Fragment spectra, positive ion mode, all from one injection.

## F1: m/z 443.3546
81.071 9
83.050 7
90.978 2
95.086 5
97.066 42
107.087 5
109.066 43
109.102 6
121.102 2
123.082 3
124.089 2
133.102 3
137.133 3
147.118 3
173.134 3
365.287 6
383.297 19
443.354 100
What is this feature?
Level 3: related to the [M+H]+ ion of Testosterone cypionate, CC12CCC(=O)C=C1CCC1C2CCC2(C)C(OC(=O)CCC3CCCC3)CCC12, with +C2H6 (+30.0470 Da). 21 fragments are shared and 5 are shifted. That gives C29H46O3 ([M+H]+). The link is tentative. Retention time: 6.3 min.
Annotated peaks: m/z 81.071 C6H9+ | m/z 83.050 C5H7O+ | m/z 95.086 C7H11+ | m/z 97.066 C6H9O+ | m/z 107.087 C8H11+ | m/z 109.066 C7H9O+ | m/z 109.102 C8H13+ | m/z 121.102 C9H13+ | m/z 123.082 C8H11O+ | m/z 133.102 C10H13+ | m/z 137.133 C10H17+ | m/z 147.118 C11H15+ | m/z 173.134 C13H17+ | m/z 443.354 C29H47O3+ (precursor)

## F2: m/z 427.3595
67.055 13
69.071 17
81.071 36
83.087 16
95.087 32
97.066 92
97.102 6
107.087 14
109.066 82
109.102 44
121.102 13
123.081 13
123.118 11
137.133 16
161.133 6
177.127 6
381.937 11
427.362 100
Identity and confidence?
Composition C29H47O2+; not identified further. Confidence 1.00. Retention time: 6.3 min.
Annotated peaks: m/z 67.055 C5H7+ | m/z 69.071 C5H9+ | m/z 81.071 C6H9+ | m/z 83.087 C6H11+ | m/z 95.087 C7H11+ | m/z 97.066 C6H9O+ | m/z 97.102 C7H13+ | m/z 107.087 C8H11+ | m/z 109.066 C7H9O+ | m/z 109.102 C8H13+ | m/z 121.102 C9H13+ | m/z 123.081 C8H11O+ | m/z 123.118 C9H15+ | m/z 137.133 C10H17+ | m/z 161.133 C12H17+ | m/z 177.127 C12H17O+ | m/z 427.362 C29H47O2+ (precursor)

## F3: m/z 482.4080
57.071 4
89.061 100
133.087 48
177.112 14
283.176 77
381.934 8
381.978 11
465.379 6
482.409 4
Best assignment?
Likely formula C25H52O7 ([M+NH4]+, ion C25H56NO7+). Likely class: Organooxygen compounds. Confidence 0.92. Retention time: 5.9 min.
Annotated peaks: m/z 57.071 C4H9+ | m/z 283.176 C12H27O7+ loss of C13H29N | m/z 465.379 C25H53O7+ loss of NH3 | m/z 482.409 C25H56NO7+ (precursor)
Structure candidates for C25H52O7 [M+NH4]+, most likely first: CCCCCCCCCCCCCOCCOCCOCCOCCOCCOCCO, p=28% | CCCCCCCCCCCC(C)OCCOCCOCCOCCOCCOCCO (in silico), p=6% | other, p=66%

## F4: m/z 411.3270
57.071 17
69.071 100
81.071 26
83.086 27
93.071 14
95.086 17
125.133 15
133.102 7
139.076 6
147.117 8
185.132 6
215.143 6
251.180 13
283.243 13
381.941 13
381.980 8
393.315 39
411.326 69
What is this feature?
Composition C28H43O2+; not identified further. Likely class: Steroids and steroid derivatives. Confidence 1.00. Retention time: 6.0 min.
Annotated peaks: m/z 57.071 C4H9+ | m/z 69.071 C5H9+ | m/z 81.071 C6H9+ | m/z 83.086 C6H11+ | m/z 93.071 C7H9+ | m/z 95.086 C7H11+ | m/z 125.133 C9H17+ | m/z 133.102 C10H13+ | m/z 139.076 C8H11O2+ | m/z 147.117 C11H15+ | m/z 185.132 C14H17+ | m/z 215.143 C15H19O+ loss of C13H24O | m/z 251.180 C19H23+ loss of C9H20O2 | m/z 283.243 C21H31+ loss of C7H12O2 | m/z 393.315 C28H41O+ loss of H2O | m/z 411.326 C28H43O2+ (precursor)

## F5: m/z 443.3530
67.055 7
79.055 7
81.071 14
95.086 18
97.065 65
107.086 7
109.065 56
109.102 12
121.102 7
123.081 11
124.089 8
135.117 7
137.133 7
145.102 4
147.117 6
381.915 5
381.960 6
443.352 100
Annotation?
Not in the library, but it fragments like Testosterone cypionate (CC12CCC(=O)C=C1CCC1C2CCC2(C)C(OC(=O)CCC3CCCC3)CCC12) offset by +30.0470 = +C2H6. (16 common, 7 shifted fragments) So [M+H]+ of C29H46O3. The formula is firmer than the structure. Retention time: 6.2 min.
Annotated peaks: m/z 67.055 C5H7+ | m/z 79.055 C6H7+ | m/z 81.071 C6H9+ | m/z 95.086 C7H11+ | m/z 97.065 C6H9O+ | m/z 107.086 C8H11+ | m/z 109.065 C7H9O+ | m/z 109.102 C8H13+ | m/z 121.102 C9H13+ | m/z 123.081 C8H11O+ | m/z 135.117 C10H15+ | m/z 137.133 C10H17+ | m/z 145.102 C11H13+ | m/z 147.117 C11H15+ | m/z 443.352 C29H47O3+ (precursor)

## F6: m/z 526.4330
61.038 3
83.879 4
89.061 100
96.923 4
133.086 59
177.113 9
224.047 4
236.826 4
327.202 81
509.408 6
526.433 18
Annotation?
Likely formula C27H56O8 ([M+NH4]+, ion C27H60NO8+). Confidence 0.97. Retention time: 6.2 min.
Annotated peaks: m/z 327.202 C14H31O8+ loss of C13H29N | m/z 509.408 C27H57O8+ loss of NH3 | m/z 526.433 C27H60NO8+ (precursor)
Structure candidates for C27H56O8 [M+NH4]+, most likely first: CCCCCCCCCCCCCOCCOCCOCCOCCOCCOCCOCCO, p=19% | CCCCCCCCCCCC(C)OCCOCCOCCOCCOCCOCCOCCO (in silico), p=10% | other, p=71%

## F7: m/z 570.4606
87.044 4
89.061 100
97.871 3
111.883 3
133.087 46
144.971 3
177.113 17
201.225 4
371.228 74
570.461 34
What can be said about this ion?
Likely formula C29H60O9 ([M+NH4]+, ion C29H64NO9+). Likely class: Organooxygen compounds. Confidence 0.94. Retention time: 5.8 min.
Annotated peaks: m/z 87.044 C4H7O2+ | m/z 89.061 C4H9O2+ | m/z 133.087 C6H13O3+ | m/z 177.113 C8H17O4+ | m/z 371.228 C16H35O9+ loss of C13H29N | m/z 570.461 C29H64NO9+ (precursor)
Structure candidates for C29H60O9 [M+NH4]+, most likely first: CCCCCCCCCCCC(C)OCCOCCOCCOCCOCCOCCOCCOCCO, p=26% | CCCCCCCCCCCCCOCCOCCOCCOCCOCCOCCOCCOCCO, p=14% | CCCCCCCCCCC(CC)OCCOCCOCCOCCOCCOCCOCCOCCO (in silico), p=4% | CCCCCCC(CCCCCC)OCCOCCOCCOCCOCCOCCOCCOCCO (in silico), p=3% | other, p=53%

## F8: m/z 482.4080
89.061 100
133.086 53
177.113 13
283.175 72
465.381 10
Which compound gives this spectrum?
Likely formula C25H52O7 ([M+NH4]+, ion C25H56NO7+). Likely class: Organooxygen compounds. Confidence 0.93. Retention time: 5.8 min.
Annotated peaks: m/z 283.175 C12H27O7+ loss of C13H29N | m/z 465.381 C25H53O7+ loss of NH3
Structure candidates for C25H52O7 [M+NH4]+, most likely first: CCCCCCCCCCCCCOCCOCCOCCOCCOCCOCCO, p=28% | CCCCCCCCCCCC(C)OCCOCCOCCOCCOCCOCCO (in silico), p=6% | other, p=66%

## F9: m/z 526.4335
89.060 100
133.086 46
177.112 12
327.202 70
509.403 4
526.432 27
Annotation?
Likely formula C27H56O8 ([M+NH4]+, ion C27H60NO8+). Likely class: Organooxygen compounds. Confidence 0.98. Retention time: 5.9 min.
Annotated peaks: m/z 327.202 C14H31O8+ loss of C13H29N | m/z 509.403 C27H57O8+ loss of NH3 | m/z 526.432 C27H60NO8+ (precursor)
Structure candidates for C27H56O8 [M+NH4]+, most likely first: CCCCCCCCCCCCCOCCOCCOCCOCCOCCOCCOCCO, p=19% | CCCCCCCCCCCC(C)OCCOCCOCCOCCOCCOCCOCCO (in silico), p=10% | other, p=71%

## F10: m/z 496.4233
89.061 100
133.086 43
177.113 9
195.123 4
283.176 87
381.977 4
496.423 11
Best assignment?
Likely formula C26H54O7 ([M+NH4]+, ion C26H58NO7+). Likely class: Organooxygen compounds. Confidence 0.92. Retention time: 5.9 min.
Annotated peaks: m/z 195.123 C8H19O5+ | m/z 283.176 C12H27O7+ | m/z 496.423 C26H58NO7+ (precursor)
Structure candidates for C26H54O7 [M+NH4]+, most likely first: 3,6,9,12,15,18-Hexaoxadotriacontan-1-ol, CCCCCCCCCCCCCCOCCOCCOCCOCCOCCOCCO, p=30% | CCCCCCCCCCCCC(C)OCCOCCOCCOCCOCCOCCO (in silico), p=7% | other, p=63%

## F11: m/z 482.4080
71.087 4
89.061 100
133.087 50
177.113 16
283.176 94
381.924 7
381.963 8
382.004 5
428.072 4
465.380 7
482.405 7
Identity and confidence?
Likely formula C25H52O7 ([M+NH4]+, ion C25H56NO7+). Likely class: Organooxygen compounds. Confidence 0.92. Retention time: 6.2 min.
Annotated peaks: m/z 71.087 C5H11+ | m/z 283.176 C12H27O7+ loss of C13H29N | m/z 465.380 C25H53O7+ loss of NH3 | m/z 482.405 C25H56NO7+ (precursor)
Structure candidates for C25H52O7 [M+NH4]+, most likely first: CCCCCCCCCCCCCOCCOCCOCCOCCOCCOCCO, p=28% | CCCCCCCCCCCC(C)OCCOCCOCCOCCOCCOCCO (in silico), p=6% | other, p=66%

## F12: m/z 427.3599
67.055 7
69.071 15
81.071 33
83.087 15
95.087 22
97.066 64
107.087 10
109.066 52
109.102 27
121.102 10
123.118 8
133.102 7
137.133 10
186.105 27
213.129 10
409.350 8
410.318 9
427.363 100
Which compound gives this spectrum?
Likely formula C29H46O2 ([M+H]+, ion C29H47O2+). Likely class: Steroids and steroid derivatives. Confidence 0.97. Retention time: 6.4 min.
Annotated peaks: m/z 67.055 C5H7+ | m/z 69.071 C5H9+ | m/z 81.071 C6H9+ | m/z 83.087 C6H11+ | m/z 95.087 C7H11+ | m/z 97.066 C6H9O+ | m/z 107.087 C8H11+ | m/z 109.066 C7H9O+ | m/z 109.102 C8H13+ | m/z 121.102 C9H13+ | m/z 123.118 C9H15+ | m/z 133.102 C10H13+ | m/z 137.133 C10H17+ | m/z 213.129 C15H17O+ | m/z 409.350 C29H45O+ loss of H2O | m/z 427.363 C29H47O2+ (precursor)
Structure candidates for C29H46O2 [M+H]+, most likely first: CCC(C=CC(C)C1CCC2C3CCC4=CC(=O)CCC4(C)C3CCC12C)C(C)CO, p=7% | C=CC(O)(CCC(C)C1CCC2C3CCC4=CC(=O)CCC4(C)C3CCC12C)C(C)C, p=4% | other, p=89%

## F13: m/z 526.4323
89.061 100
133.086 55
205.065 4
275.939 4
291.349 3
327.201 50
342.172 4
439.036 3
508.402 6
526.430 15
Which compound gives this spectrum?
Likely formula C27H56O8 ([M+NH4]+, ion C27H60NO8+). Likely class: Organooxygen compounds. Confidence 0.96. Retention time: 6.3 min.
Annotated peaks: m/z 327.201 C14H31O8+ loss of C13H29N | m/z 526.430 C27H60NO8+ (precursor)
Structure candidates for C27H56O8 [M+NH4]+, most likely first: CCCCCCCCCCCCCOCCOCCOCCOCCOCCOCCOCCO, p=19% | CCCCCCCCCCCC(C)OCCOCCOCCOCCOCCOCCOCCO (in silico), p=10% | other, p=71%

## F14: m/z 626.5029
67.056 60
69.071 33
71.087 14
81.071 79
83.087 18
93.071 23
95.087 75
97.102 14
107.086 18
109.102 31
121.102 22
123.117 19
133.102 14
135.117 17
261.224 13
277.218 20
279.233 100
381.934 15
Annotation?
Likely formula C36H64O7 ([M+NH4]+, ion C36H68NO7+). Likely class: Fatty Acyls. Confidence 0.91. Retention time: 6.4 min.
Annotated peaks: m/z 67.056 C5H7+ | m/z 69.071 C5H9+ | m/z 71.087 C5H11+ | m/z 81.071 C6H9+ | m/z 83.087 C6H11+ | m/z 93.071 C7H9+ | m/z 95.087 C7H11+ | m/z 97.102 C7H13+ | m/z 107.086 C8H11+ | m/z 109.102 C8H13+ | m/z 121.102 C9H13+ | m/z 123.117 C9H15+ | m/z 133.102 C10H13+ | m/z 135.117 C10H15+ | m/z 261.224 C18H29O+ | m/z 277.218 C18H29O2+ | m/z 279.233 C18H31O2+

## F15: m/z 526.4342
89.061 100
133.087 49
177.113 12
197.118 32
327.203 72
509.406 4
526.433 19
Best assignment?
Likely formula C27H56O8 ([M+NH4]+, ion C27H60NO8+). Likely class: Organooxygen compounds. Confidence 0.96. Retention time: 5.8 min.
Annotated peaks: m/z 197.118 C11H17O3+ | m/z 327.203 C14H31O8+ loss of C13H29N | m/z 509.406 C27H57O8+ loss of NH3 | m/z 526.433 C27H60NO8+ (precursor)
Structure candidates for C27H56O8 [M+NH4]+, most likely first: CCCCCCCCCCCCCOCCOCCOCCOCCOCCOCCOCCO, p=19% | CCCCCCCCCCCC(C)OCCOCCOCCOCCOCCOCCOCCO (in silico), p=10% | other, p=71%

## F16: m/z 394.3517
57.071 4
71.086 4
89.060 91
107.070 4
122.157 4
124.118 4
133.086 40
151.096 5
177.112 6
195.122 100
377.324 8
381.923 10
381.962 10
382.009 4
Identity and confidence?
Likely formula C21H44O5 ([M+NH4]+, ion C21H48NO5+). Confidence 0.97. Retention time: 5.8 min.
Annotated peaks: m/z 57.071 C4H9+ | m/z 151.096 C6H15O4+ | m/z 195.122 C8H19O5+ loss of C13H29N | m/z 377.324 C21H45O5+ loss of NH3
Structure candidates for C21H44O5 [M+NH4]+, most likely first: 2-[2-[2-(2-tridecoxyethoxy)ethoxy]ethoxy]ethanol, CCCCCCCCCCCCCOCCOCCOCCOCCO, p=9% | 2-[2-[2-(2-tridecan-7-yloxyethoxy)ethoxy]ethoxy]ethanol, CCCCCCC(CCCCCC)OCCOCCOCCOCCO, p=6% | CCCCCCCCCCCC(C)OCCOCCOCCOCCO (in silico), p=4% | other, p=81%

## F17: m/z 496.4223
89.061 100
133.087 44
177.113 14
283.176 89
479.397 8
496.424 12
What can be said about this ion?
Likely formula C26H54O7 ([M+NH4]+, ion C26H58NO7+). Likely class: Organooxygen compounds. Confidence 0.92. Retention time: 6.0 min.
Annotated peaks: m/z 283.176 C12H27O7+ | m/z 479.397 C26H55O7+ loss of NH3 | m/z 496.424 C26H58NO7+ (precursor)
Structure candidates for C26H54O7 [M+NH4]+, most likely first: 3,6,9,12,15,18-Hexaoxadotriacontan-1-ol, CCCCCCCCCCCCCCOCCOCCOCCOCCOCCOCCO, p=30% | CCCCCCCCCCCCC(C)OCCOCCOCCOCCOCCOCCO (in silico), p=7% | other, p=63%

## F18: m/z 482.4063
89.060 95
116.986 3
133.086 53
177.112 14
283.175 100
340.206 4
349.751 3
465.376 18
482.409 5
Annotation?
Likely formula C25H52O7 ([M+NH4]+, ion C25H56NO7+). Likely class: Organooxygen compounds. Confidence 0.92. Retention time: 6.1 min.
Annotated peaks: m/z 283.175 C12H27O7+ loss of C13H29N | m/z 465.376 C25H53O7+ loss of NH3 | m/z 482.409 C25H56NO7+ (precursor)
Structure candidates for C25H52O7 [M+NH4]+, most likely first: CCCCCCCCCCCCCOCCOCCOCCOCCOCCOCCO, p=28% | CCCCCCCCCCCC(C)OCCOCCOCCOCCOCCOCCO (in silico), p=6% | other, p=66%

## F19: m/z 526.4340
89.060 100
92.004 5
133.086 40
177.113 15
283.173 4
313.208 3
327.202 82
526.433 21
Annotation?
Likely formula C27H56O8 ([M+NH4]+, ion C27H60NO8+). Likely class: Organooxygen compounds. Confidence 0.98. Retention time: 6.0 min.
Annotated peaks: m/z 327.202 C14H31O8+ loss of C13H29N | m/z 526.433 C27H60NO8+ (precursor)
Structure candidates for C27H56O8 [M+NH4]+, most likely first: CCCCCCCCCCCCCOCCOCCOCCOCCOCCOCCOCCO, p=19% | CCCCCCCCCCCC(C)OCCOCCOCCOCCOCCOCCOCCO (in silico), p=10% | other, p=71%

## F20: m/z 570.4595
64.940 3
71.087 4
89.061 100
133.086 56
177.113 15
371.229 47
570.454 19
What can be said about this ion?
Likely formula C29H60O9 ([M+NH4]+, ion C29H64NO9+). Likely class: Organooxygen compounds. Confidence 0.95. Retention time: 5.9 min.
Annotated peaks: m/z 89.061 C4H9O2+ | m/z 133.086 C6H13O3+ | m/z 177.113 C8H17O4+ | m/z 371.229 C16H35O9+ loss of C13H29N | m/z 570.454 C29H64NO9+ (precursor)
Structure candidates for C29H60O9 [M+NH4]+, most likely first: CCCCCCCCCCCC(C)OCCOCCOCCOCCOCCOCCOCCOCCO, p=26% | CCCCCCCCCCCCCOCCOCCOCCOCCOCCOCCOCCOCCO, p=14% | CCCCCCCCCCC(CC)OCCOCCOCCOCCOCCOCCOCCOCCO (in silico), p=4% | CCCCCCC(CCCCCC)OCCOCCOCCOCCOCCOCCOCCOCCO (in silico), p=3% | other, p=53%

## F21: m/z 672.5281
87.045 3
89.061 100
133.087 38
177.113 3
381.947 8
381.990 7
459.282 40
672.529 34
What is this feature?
Likely formula C34H70O11 ([M+NH4]+, ion C34H74NO11+). Likely class: Organooxygen compounds. Confidence 0.91. Retention time: 5.9 min.
Annotated peaks: m/z 89.061 C4H9O2+ | m/z 133.087 C6H13O3+ | m/z 459.282 C20H43O11+ | m/z 672.529 C34H74NO11+ (precursor)
Structure candidates for C34H70O11 [M+NH4]+, most likely first: CCCCCCCCCCCCCCOCCOCCOCCOCCOCCOCCOCCOCCOCCOCCO, p=28% | CCCCCCCCCCCCC(C)OCCOCCOCCOCCOCCOCCOCCOCCOCCOCCO (in silico), p=5% | other, p=67%

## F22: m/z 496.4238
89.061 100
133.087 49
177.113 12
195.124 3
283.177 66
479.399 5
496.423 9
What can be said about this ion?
Likely formula C26H54O7 ([M+NH4]+, ion C26H58NO7+). Likely class: Organooxygen compounds. Confidence 0.92. Retention time: 6.0 min.
Annotated peaks: m/z 283.177 C12H27O7+ | m/z 479.399 C26H55O7+ loss of NH3 | m/z 496.423 C26H58NO7+ (precursor)
Structure candidates for C26H54O7 [M+NH4]+, most likely first: 3,6,9,12,15,18-Hexaoxadotriacontan-1-ol, CCCCCCCCCCCCCCOCCOCCOCCOCCOCCOCCO, p=30% | CCCCCCCCCCCCC(C)OCCOCCOCCOCCOCCOCCO (in silico), p=7% | other, p=63%

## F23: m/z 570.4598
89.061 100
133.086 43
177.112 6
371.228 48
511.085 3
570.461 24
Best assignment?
Likely formula C29H60O9 ([M+NH4]+, ion C29H64NO9+). Likely class: Organooxygen compounds. Confidence 0.95. Retention time: 5.8 min.
Annotated peaks: m/z 89.061 C4H9O2+ | m/z 133.086 C6H13O3+ | m/z 177.112 C8H17O4+ | m/z 371.228 C16H35O9+ loss of C13H29N | m/z 570.461 C29H64NO9+ (precursor)
Structure candidates for C29H60O9 [M+NH4]+, most likely first: CCCCCCCCCCCC(C)OCCOCCOCCOCCOCCOCCOCCOCCO, p=26% | CCCCCCCCCCCCCOCCOCCOCCOCCOCCOCCOCCOCCO, p=14% | CCCCCCCCCCC(CC)OCCOCCOCCOCCOCCOCCOCCOCCO (in silico), p=4% | CCCCCCC(CCCCCC)OCCOCCOCCOCCOCCOCCOCCOCCO (in silico), p=3% | other, p=53%

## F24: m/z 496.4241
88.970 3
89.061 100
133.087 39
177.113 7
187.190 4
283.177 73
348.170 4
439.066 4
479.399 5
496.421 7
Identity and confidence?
Likely formula C26H54O7 ([M+NH4]+, ion C26H58NO7+). Likely class: Organooxygen compounds. Confidence 0.91. Retention time: 6.2 min.
Annotated peaks: m/z 283.177 C12H27O7+ | m/z 479.399 C26H55O7+ loss of NH3 | m/z 496.421 C26H58NO7+ (precursor)
Structure candidates for C26H54O7 [M+NH4]+, most likely first: 3,6,9,12,15,18-Hexaoxadotriacontan-1-ol, CCCCCCCCCCCCCCOCCOCCOCCOCCOCCOCCO, p=30% | CCCCCCCCCCCCC(C)OCCOCCOCCOCCOCCOCCO (in silico), p=7% | other, p=63%

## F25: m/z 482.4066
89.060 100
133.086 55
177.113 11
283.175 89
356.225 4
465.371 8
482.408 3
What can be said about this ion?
Likely formula C25H52O7 ([M+NH4]+, ion C25H56NO7+). Confidence 0.92. Retention time: 5.9 min.
Annotated peaks: m/z 283.175 C12H27O7+ loss of C13H29N | m/z 482.408 C25H56NO7+ (precursor)
Structure candidates for C25H52O7 [M+NH4]+, most likely first: CCCCCCCCCCCCCOCCOCCOCCOCCOCCOCCO, p=28% | CCCCCCCCCCCC(C)OCCOCCOCCOCCOCCOCCO (in silico), p=6% | other, p=66%

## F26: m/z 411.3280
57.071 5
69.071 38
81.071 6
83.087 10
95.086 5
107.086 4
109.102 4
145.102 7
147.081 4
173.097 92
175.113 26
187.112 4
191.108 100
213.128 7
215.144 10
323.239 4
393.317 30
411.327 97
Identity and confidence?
Composition C28H43O2+; not identified further. Confidence 1.00. Retention time: 6.3 min.
Annotated peaks: m/z 57.071 C4H9+ | m/z 69.071 C5H9+ | m/z 81.071 C6H9+ | m/z 83.087 C6H11+ | m/z 95.086 C7H11+ | m/z 145.102 C11H13+ | m/z 147.081 C10H11O+ | m/z 173.097 C12H13O+ | m/z 175.113 C12H15O+ | m/z 187.112 C13H15O+ | m/z 191.108 C12H15O2+ | m/z 213.128 C15H17O+ loss of C13H26O | m/z 215.144 C15H19O+ loss of C13H24O | m/z 393.317 C28H41O+ loss of H2O | m/z 411.327 C28H43O2+ (precursor)

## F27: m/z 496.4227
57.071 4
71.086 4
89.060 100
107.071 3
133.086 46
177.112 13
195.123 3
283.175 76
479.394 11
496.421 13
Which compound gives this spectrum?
Likely formula C26H54O7 ([M+NH4]+, ion C26H58NO7+). Likely class: Organooxygen compounds. Confidence 0.91. Retention time: 6.1 min.
Annotated peaks: m/z 71.086 C5H11+ | m/z 283.175 C12H27O7+ | m/z 479.394 C26H55O7+ loss of NH3 | m/z 496.421 C26H58NO7+ (precursor)
Structure candidates for C26H54O7 [M+NH4]+, most likely first: 3,6,9,12,15,18-Hexaoxadotriacontan-1-ol, CCCCCCCCCCCCCCOCCOCCOCCOCCOCCOCCO, p=30% | CCCCCCCCCCCCC(C)OCCOCCOCCOCCOCCOCCO (in silico), p=7% | other, p=63%

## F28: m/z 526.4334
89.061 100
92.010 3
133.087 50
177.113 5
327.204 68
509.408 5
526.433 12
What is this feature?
Likely formula C27H56O8 ([M+NH4]+, ion C27H60NO8+). Confidence 0.97. Retention time: 5.9 min.
Annotated peaks: m/z 327.204 C14H31O8+ loss of C13H29N | m/z 509.408 C27H57O8+ loss of NH3 | m/z 526.433 C27H60NO8+ (precursor)
Structure candidates for C27H56O8 [M+NH4]+, most likely first: CCCCCCCCCCCCCOCCOCCOCCOCCOCCOCCOCCO, p=19% | CCCCCCCCCCCC(C)OCCOCCOCCOCCOCCOCCOCCO (in silico), p=10% | other, p=71%

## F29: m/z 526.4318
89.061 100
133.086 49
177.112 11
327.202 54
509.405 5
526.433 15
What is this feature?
Likely formula C27H56O8 ([M+NH4]+, ion C27H60NO8+). Likely class: Organooxygen compounds. Confidence 0.99. Retention time: 5.9 min.
Annotated peaks: m/z 327.202 C14H31O8+ loss of C13H29N | m/z 509.405 C27H57O8+ loss of NH3 | m/z 526.433 C27H60NO8+ (precursor)
Structure candidates for C27H56O8 [M+NH4]+, most likely first: CCCCCCCCCCCCCOCCOCCOCCOCCOCCOCCOCCO, p=19% | CCCCCCCCCCCC(C)OCCOCCOCCOCCOCCOCCOCCO (in silico), p=10% | other, p=71%

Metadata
Organism or sample type: Amorphophallus paeoniifolius
Acquired on: Q Exactive
Preparation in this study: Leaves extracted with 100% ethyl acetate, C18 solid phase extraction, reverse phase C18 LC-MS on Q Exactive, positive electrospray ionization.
Material: leaves
Extract: ethyl acetate (100%)
Method: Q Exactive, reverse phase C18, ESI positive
Study: sdiv ecometabolomics toydataset
Accession: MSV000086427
